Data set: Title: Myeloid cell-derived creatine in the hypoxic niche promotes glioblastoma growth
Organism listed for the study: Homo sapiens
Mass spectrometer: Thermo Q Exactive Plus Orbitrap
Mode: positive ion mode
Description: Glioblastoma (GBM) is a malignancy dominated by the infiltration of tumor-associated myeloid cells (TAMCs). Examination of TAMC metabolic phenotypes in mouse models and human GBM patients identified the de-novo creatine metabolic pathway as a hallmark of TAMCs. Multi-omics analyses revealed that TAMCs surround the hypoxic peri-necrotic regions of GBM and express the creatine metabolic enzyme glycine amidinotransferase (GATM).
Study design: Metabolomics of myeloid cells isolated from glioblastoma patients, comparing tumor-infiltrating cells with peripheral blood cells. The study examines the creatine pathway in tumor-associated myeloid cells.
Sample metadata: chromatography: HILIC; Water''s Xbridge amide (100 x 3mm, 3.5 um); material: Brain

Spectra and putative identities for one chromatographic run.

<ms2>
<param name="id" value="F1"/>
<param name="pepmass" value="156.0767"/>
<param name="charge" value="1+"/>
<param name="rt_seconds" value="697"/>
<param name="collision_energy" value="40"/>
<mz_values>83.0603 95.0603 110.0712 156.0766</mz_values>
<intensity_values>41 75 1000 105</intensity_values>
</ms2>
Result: histidine, C6H9N3O2, [M+H]+, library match (level 2). SMILES NC(Cc1c[nH]cn1)C(=O)O.
Peak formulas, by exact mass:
  156.0766 C6H10N3O2+ (precursor)
  110.0712 C5H8N3+ histidine immonium
  95.0603 C5H7N2+
  83.0603 C4H7N2+ (piece *Cc1c[nH]cn1)

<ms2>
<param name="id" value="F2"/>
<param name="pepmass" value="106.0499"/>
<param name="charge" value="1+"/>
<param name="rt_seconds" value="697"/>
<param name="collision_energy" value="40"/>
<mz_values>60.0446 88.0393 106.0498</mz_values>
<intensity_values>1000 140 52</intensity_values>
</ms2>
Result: C3H8NO3+; most likely C3H7NO3 as [M+H]+. No structure assigned. Class: Carboxylic acids and derivatives. Estimated probability 1.00.
Chance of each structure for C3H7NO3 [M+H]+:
  SERINE, NC(CO)C(=O)O, p=0.46
  other, p=0.54
Peak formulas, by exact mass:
  106.0498 C3H8NO3+ (precursor)
  88.0393 C3H6NO2+
  60.0446 C2H6NO+

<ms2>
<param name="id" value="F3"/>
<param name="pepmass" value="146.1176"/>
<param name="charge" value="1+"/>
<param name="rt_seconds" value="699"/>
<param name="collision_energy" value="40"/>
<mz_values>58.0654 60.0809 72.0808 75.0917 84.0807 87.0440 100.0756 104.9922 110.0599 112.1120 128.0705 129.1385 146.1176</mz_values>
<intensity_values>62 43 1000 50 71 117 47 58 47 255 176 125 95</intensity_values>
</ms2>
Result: Composition C7H16NO2+; not identified further. Class: Carboxylic acids and derivatives. Estimated probability 1.00.
Peak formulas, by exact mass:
  146.1176 C7H16NO2+ (precursor)
  100.0756 C5H10NO+
  87.0440 C4H7O2+
  84.0807 C5H10N+
  72.0808 C4H10N+
  60.0809 C3H10N+
  58.0654 C3H8N+

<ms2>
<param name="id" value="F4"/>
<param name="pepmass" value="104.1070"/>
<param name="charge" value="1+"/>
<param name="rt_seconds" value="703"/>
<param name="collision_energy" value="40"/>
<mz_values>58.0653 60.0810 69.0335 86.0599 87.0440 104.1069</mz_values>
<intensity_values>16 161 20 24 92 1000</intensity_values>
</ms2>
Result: Best structure, with high confidence: Choline, C[N+](C)(C)CCO (C5H14NO, [M]+). Class: Organonitrogen compounds. Estimated probability 0.91.
Chance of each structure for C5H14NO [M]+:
  Choline, C[N+](C)(C)CCO, p=0.91
  other, p=0.09
Peak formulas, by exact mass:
  104.1069 C5H14NO+ (precursor)
  60.0810 C3H10N+ protonated trimethylamine
  58.0653 C3H8N+ dimethyliminium

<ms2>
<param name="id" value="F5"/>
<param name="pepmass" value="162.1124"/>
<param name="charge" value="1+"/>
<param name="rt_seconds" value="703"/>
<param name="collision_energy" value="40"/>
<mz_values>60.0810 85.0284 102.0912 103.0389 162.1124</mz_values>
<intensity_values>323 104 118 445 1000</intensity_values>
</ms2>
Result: Composition C7H16NO3+; not identified further. Estimated probability 1.00.
Peak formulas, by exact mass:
  162.1124 C7H16NO3+ (precursor)
  103.0389 C4H7O3+
  102.0912 C5H12NO+
  85.0284 C4H5O2+
  60.0810 C3H10N+

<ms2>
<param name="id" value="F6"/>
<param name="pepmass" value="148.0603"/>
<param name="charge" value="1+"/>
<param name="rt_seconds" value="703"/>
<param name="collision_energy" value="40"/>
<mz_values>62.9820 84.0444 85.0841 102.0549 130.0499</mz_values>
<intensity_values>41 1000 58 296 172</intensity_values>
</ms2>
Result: Neutral formula C5H9NO4 ([M+H]+); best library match glutamic acid, SMILES C(CC(=O)O)C(N)C(=O)O.
Peak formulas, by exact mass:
  130.0499 C5H8NO3+
  102.0549 C4H8NO2+
  84.0444 C4H6NO+

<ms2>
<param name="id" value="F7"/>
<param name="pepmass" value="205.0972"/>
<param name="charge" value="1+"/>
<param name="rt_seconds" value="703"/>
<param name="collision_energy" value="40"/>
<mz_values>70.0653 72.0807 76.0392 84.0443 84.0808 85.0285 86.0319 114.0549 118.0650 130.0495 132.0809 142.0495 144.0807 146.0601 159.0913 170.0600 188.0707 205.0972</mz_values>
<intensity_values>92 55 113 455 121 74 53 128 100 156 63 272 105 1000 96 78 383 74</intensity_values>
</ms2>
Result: C11H13N2O2+; most likely C11H12N2O2 as [M+H]+. No structure assigned. Estimated probability 0.95.
Chance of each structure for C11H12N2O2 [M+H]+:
  Tryptophan, NC(Cc1c[nH]c2ccccc12)C(=O)O, p=0.22
  other, p=0.78
Peak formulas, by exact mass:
  205.0972 C11H13N2O2+ (precursor)
  188.0707 C11H10NO2+
  170.0600 C11H8NO+
  159.0913 C10H11N2+
  146.0601 C9H8NO+
  144.0807 C10H10N+
  132.0809 C9H10N+
  118.0650 C8H8N+
  114.0549 C5H8NO2+
  85.0285 C4H5O2+
  84.0808 C5H10N+
  84.0443 C4H6NO+
  76.0392 C2H6NO2+
  70.0653 C4H8N+

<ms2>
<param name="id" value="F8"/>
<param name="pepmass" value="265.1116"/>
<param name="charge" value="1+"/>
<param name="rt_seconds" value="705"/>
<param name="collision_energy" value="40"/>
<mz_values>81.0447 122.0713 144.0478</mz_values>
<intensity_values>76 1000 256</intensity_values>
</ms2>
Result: Composition C12H17N4OS+; not identified further. Class: Diazines. Estimated probability 1.00.
Peak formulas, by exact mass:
  144.0478 C6H10NOS+
  122.0713 C6H8N3+
  81.0447 C4H5N2+

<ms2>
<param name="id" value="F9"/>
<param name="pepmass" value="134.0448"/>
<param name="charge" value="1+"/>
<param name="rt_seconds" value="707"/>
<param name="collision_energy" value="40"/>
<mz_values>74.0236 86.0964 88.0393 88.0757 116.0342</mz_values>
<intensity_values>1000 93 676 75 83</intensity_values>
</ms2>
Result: Aspartic acid, C4H7NO4, [M+H]+, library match (level 2). SMILES NC(CC(=O)O)C(=O)O.
Peak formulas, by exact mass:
  116.0342 C4H6NO3+
  88.0393 C3H6NO2+
  74.0236 C2H4NO2+

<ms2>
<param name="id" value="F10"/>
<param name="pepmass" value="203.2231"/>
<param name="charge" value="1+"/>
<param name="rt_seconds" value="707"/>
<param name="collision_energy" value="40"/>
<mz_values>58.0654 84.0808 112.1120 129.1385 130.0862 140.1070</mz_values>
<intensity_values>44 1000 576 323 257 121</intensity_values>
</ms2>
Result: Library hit: Spermine; C10H26N4; [M+H]+; NCCCNCCCCNCCCN. Isomers are not excluded.
Peak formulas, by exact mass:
  129.1385 C7H17N2+ (piece *CCCCNCCCN)
  84.0808 C5H10N+
  58.0654 C3H8N+

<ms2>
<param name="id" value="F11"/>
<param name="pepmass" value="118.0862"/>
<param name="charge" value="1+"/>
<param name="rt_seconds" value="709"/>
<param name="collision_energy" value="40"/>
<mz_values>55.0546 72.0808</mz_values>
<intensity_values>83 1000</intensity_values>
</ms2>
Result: Composition C5H12NO2+; not identified further. Class: Carboxylic acids and derivatives. Estimated probability 1.00.
Peak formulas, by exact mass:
  72.0808 C4H10N+
  55.0546 C4H7+

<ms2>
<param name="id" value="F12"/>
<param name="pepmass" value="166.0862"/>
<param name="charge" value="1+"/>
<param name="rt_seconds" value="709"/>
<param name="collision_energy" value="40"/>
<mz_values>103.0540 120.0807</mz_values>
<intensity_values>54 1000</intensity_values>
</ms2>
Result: [M+H]+, C9H11NO2, OC(=O)C(N)Cc1ccccc1, Phenylalanine [level 2].
Peak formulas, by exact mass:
  120.0807 C8H10N+
  103.0540 C8H7+

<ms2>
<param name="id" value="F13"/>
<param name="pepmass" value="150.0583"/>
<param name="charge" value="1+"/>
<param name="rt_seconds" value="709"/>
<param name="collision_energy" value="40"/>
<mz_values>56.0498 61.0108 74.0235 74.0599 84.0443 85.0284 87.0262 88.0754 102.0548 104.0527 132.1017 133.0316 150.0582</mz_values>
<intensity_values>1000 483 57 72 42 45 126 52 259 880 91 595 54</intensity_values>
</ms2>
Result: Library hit: Methionine; C5H11NO2S; [M+H]+; CSCCC(N)C(=O)O. Compound class: Organic acids and derivatives / Carboxylic acids and derivatives.
Peak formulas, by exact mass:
  150.0582 C5H12NO2S+ (precursor)
  133.0316 C5H9O2S+
  104.0527 C4H10NS+
  102.0548 C4H8NO2+
  87.0262 C4H7S+
  85.0284 C4H5O2+
  84.0443 C4H6NO+
  74.0599 C3H8NO+
  74.0235 C2H4NO2+
  61.0108 C2H5S+
  56.0498 C3H6N+

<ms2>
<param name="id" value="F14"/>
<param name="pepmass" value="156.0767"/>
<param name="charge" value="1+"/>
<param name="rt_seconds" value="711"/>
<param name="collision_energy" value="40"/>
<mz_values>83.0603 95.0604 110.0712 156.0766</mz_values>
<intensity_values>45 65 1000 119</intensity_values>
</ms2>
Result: C6H9N3O2, seen as [M+H]+. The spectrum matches histidine, NC(Cc1c[nH]cn1)C(=O)O (MSI level 2). Compound class: Organic acids and derivatives / Carboxylic acids and derivatives.
Peak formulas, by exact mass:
  156.0766 C6H10N3O2+ (precursor)
  110.0712 C5H8N3+ histidine immonium
  95.0604 C5H7N2+
  83.0603 C4H7N2+ (piece *Cc1c[nH]cn1)

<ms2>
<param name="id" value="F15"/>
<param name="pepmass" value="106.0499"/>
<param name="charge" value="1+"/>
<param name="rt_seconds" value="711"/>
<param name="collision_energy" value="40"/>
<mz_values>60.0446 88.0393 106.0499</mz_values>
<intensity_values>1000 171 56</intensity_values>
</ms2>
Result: Composition C3H8NO3+; not identified further. Class: Carboxylic acids and derivatives. Estimated probability 1.00.
Peak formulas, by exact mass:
  106.0499 C3H8NO3+ (precursor)
  88.0393 C3H6NO2+
  60.0446 C2H6NO+

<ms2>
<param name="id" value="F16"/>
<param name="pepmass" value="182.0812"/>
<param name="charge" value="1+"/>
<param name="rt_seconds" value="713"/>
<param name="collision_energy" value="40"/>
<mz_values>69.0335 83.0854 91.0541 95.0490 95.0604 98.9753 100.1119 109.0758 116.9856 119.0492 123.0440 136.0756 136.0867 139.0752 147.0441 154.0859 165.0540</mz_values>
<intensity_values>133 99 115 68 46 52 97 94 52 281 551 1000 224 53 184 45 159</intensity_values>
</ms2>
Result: Level 3: C9H11NO3 | [M+H]+ | Tyrosine or isomer | Oc1ccc(CC(N)C(=O)O)cc1.
Peak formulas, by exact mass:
  165.0540 C9H9O3+
  147.0441 C9H7O2+
  136.0756 C8H10NO+
  123.0440 C7H7O2+
  119.0492 C8H7O+
  95.0490 C6H7O+
  91.0541 C7H7+

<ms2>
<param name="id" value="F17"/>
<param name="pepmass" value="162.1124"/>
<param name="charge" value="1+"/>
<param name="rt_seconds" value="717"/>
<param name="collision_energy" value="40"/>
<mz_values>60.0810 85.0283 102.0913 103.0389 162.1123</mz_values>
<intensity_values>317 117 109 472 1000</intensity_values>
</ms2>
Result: Composition C7H16NO3+; not identified further. Estimated probability 1.00.
Peak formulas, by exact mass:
  162.1123 C7H16NO3+ (precursor)
  103.0389 C4H7O3+
  102.0913 C5H12NO+
  85.0283 C4H5O2+
  60.0810 C3H10N+

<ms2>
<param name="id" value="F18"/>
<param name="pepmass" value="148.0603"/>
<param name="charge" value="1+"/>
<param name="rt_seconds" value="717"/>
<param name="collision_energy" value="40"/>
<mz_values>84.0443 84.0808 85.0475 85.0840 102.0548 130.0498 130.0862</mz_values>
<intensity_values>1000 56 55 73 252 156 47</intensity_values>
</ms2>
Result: [M+H]+ of glutamic acid (C5H9NO4); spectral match. NC(CCC(=O)O)C(=O)O.
Peak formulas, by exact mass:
  130.0498 C5H8NO3+
  102.0548 C4H8NO2+
  84.0443 C4H6NO+

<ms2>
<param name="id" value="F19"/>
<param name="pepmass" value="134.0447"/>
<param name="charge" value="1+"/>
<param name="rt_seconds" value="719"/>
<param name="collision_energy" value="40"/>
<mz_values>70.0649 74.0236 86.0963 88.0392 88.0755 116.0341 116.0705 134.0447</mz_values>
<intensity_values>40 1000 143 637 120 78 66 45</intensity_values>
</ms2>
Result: Neutral formula C4H7NO4 ([M+H]+); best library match Aspartic acid, SMILES NC(CC(=O)O)C(=O)O. Stereochemistry is not determined. Compound class: Carboxylic acids and derivatives.
Peak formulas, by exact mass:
  134.0447 C4H8NO4+ (precursor)
  116.0341 C4H6NO3+
  88.0392 C3H6NO2+
  74.0236 C2H4NO2+

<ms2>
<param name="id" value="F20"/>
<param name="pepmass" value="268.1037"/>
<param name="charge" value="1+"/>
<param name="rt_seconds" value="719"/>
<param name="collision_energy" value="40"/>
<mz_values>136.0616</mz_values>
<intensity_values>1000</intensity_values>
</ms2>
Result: Composition C10H14N5O4+; not identified further. Estimated probability 0.99.
Chance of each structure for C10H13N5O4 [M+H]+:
  2-(hydroxymethyl)-5-(2-imino-1H-purin-9-yl)oxolane-3,4-diol, N=c1nc2c(c[nH]1)ncn2C1OC(CO)C(O)C1O, p=0.07
  Adenosine, Nc1ncnc2c1ncn2C1OC(CO)C(O)C1O, p=0.05
  2-(6-aminopurin-9-yl)oxane-3,4,5-triol, Nc1ncnc2c1ncn2C1OCC(O)C(O)C1O, p=0.03
  other, p=0.85
Peak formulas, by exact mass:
  136.0616 C5H6N5+
